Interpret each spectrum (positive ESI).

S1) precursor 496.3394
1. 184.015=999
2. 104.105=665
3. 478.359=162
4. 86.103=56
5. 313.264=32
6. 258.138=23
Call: The ion is C24H51NO7P+. Likely class: Glycerophospholipids. Eluted at 1556 s.
Fragment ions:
184.015 C7H7NO3P+

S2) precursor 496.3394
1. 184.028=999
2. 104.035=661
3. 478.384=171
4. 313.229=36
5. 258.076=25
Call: The ion is C24H51NO7P+. Eluted at 1504 s.
Fragment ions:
184.028 C8H9O3P+•

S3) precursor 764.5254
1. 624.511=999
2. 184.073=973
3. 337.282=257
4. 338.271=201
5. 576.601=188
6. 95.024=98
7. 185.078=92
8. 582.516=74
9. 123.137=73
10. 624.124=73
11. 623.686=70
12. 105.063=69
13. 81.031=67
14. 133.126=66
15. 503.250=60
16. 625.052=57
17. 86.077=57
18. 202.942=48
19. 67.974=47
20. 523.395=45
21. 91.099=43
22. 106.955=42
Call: Precursor ion composition C43H75NO8P+; no structure assigned. Eluted at 1402 s.
Fragment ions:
624.511 C37H71NO4P+
184.073 C5H15NO4P+

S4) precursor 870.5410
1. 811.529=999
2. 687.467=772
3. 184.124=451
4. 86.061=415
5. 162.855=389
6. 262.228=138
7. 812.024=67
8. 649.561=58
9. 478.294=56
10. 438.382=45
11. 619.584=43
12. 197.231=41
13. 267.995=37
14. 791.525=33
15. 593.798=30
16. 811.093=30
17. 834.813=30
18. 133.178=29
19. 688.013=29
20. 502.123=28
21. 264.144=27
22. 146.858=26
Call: Unknown. Eluted at 1437 s.

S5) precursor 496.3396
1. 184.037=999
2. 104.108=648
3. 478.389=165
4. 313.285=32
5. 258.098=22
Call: The ion is C24H51NO7P+. Eluted at 1214 s.
Fragment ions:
184.037 C4H11NO5P+

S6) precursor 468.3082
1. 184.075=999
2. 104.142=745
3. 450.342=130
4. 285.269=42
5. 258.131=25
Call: The ion is C22H47NO7P+. Likely class: Glycerophospholipids. Eluted at 862 s.
Fragment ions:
184.075 C12H10NO+

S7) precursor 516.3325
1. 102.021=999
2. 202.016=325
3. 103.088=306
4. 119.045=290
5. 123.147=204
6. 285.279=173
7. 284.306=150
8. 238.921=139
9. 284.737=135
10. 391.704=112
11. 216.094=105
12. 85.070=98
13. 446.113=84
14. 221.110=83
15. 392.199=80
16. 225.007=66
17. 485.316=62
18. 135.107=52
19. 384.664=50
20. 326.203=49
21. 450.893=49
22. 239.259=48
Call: Unassigned. Eluted at 687 s.

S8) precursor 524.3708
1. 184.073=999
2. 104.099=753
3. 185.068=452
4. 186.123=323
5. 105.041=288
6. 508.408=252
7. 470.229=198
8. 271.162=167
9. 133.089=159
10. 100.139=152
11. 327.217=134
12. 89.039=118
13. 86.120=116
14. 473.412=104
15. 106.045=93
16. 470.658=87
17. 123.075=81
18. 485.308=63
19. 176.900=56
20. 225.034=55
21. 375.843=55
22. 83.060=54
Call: The ion is C26H55NO7P+. Likely class: Glycerophospholipids. Eluted at 1236 s.
Fragment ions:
185.068 C8H11NO4+•
184.073 C5H15NO4P+
133.089 C9H11N+•
89.039 C7H5+

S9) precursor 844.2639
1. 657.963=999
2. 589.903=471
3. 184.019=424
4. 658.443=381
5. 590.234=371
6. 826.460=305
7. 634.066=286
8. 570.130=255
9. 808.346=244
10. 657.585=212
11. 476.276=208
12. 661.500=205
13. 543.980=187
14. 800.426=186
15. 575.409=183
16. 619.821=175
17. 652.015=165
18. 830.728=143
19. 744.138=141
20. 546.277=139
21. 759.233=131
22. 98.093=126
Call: No confident match or formula. Eluted at 1200 s.

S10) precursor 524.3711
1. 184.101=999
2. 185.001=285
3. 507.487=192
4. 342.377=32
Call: The ion is C26H55NO7P+. Eluted at 1078 s.

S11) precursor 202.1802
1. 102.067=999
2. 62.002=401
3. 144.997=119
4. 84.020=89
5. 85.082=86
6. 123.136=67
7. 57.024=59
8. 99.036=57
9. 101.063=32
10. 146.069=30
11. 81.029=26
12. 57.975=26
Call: The ion is C11H24NO2+. Eluted at 475 s.

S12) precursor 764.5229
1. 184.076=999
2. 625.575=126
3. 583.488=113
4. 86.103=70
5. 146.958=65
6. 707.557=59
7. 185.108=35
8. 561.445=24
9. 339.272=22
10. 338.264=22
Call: Likely formula C43H74NO8P ([M+H]+, ion C43H75NO8P+). Eluted at 1413 s.
Fragment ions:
625.575 C42H75NO2+•
184.076 C12H10NO+

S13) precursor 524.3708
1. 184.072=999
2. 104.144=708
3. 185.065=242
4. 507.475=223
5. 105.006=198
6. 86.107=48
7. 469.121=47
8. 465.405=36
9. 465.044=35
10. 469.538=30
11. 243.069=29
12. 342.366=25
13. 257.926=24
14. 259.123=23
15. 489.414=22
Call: The ion is C26H55NO7P+. Likely class: Glycerophospholipids. Eluted at 1325 s.
Fragment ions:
184.072 C5H15NO4P+

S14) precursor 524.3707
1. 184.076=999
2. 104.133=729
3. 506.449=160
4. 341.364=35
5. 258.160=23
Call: The ion is C26H55NO7P+. Likely class: Glycerophospholipids. Eluted at 1062 s.
Fragment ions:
184.076 C12H10NO+

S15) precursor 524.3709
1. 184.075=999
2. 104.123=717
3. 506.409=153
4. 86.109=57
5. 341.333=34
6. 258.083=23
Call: The ion is C26H55NO7P+. Likely class: Glycerophospholipids. Eluted at 1175 s.
Fragment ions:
184.075 C12H10NO+

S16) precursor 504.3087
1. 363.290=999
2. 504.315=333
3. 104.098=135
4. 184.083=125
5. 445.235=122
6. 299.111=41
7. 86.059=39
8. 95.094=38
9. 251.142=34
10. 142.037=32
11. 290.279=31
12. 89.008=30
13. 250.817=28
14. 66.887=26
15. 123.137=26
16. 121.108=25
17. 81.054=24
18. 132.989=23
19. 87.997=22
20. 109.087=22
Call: [M+H]+ of LPE 20:3, C25H46NO7P (rule-based lipid annotation). Eluted at 936 s.
Fragment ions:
445.235 C22H38O7P+

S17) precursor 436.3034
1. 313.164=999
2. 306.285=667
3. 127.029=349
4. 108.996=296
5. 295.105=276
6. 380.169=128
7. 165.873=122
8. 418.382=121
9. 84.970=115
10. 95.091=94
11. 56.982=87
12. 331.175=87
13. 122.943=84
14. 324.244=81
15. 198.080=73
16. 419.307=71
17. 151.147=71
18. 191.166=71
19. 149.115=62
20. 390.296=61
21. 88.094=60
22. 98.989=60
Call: Unknown. Eluted at 1122 s.

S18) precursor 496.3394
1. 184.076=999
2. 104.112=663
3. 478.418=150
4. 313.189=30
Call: The ion is C24H51NO7P+. Eluted at 1516 s.
Fragment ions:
184.076 C12H10NO+

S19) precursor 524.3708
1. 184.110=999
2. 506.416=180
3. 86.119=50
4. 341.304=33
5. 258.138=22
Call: The ion is C26H55NO7P+. Eluted at 1077 s.
Fragment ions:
184.110 C6H19NO3P+

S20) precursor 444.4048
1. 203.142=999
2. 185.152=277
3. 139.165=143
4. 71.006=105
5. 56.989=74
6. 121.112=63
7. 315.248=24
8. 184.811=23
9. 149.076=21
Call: The ion is C26H54NO4+. Another ion of the same compound would help confirm this. Eluted at 1427 s.
Fragment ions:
203.142 C14H19O+

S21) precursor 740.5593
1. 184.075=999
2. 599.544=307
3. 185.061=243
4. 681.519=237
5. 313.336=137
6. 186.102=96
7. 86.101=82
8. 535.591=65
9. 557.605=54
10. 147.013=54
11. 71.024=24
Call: The ion is C42H79NO7P+. Likely class: Glycerophospholipids. Eluted at 1535 s.
Fragment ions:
681.519 C40H74O6P+
184.075 C12H10NO+

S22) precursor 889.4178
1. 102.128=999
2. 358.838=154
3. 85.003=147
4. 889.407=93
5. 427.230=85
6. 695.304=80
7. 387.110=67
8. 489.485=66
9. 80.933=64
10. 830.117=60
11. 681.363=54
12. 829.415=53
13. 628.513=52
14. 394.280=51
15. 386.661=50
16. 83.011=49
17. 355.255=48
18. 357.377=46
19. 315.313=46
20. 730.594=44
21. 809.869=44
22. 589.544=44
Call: Not annotated. Eluted at 1181 s.

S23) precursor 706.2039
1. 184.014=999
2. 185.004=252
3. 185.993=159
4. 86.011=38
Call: Unknown. Eluted at 1357 s.

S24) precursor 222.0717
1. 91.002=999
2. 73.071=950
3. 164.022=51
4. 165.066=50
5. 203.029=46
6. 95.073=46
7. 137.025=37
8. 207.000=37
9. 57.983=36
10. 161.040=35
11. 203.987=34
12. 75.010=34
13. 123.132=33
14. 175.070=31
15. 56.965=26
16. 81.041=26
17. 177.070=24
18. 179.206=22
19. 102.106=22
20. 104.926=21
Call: No confident match or formula. Eluted at 553 s.

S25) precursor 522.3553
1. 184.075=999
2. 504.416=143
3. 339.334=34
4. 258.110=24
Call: The ion is C26H53NO7P+. Eluted at 1127 s.
Fragment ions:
184.075 C12H10NO+

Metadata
Source: Homo sapiens
MS platform: Orbitrap Eclipse
Preparation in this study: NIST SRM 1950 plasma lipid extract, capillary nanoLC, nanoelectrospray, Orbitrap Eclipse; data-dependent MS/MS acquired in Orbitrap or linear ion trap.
Method: MS/MS in quadrupole linear ion trap
Material: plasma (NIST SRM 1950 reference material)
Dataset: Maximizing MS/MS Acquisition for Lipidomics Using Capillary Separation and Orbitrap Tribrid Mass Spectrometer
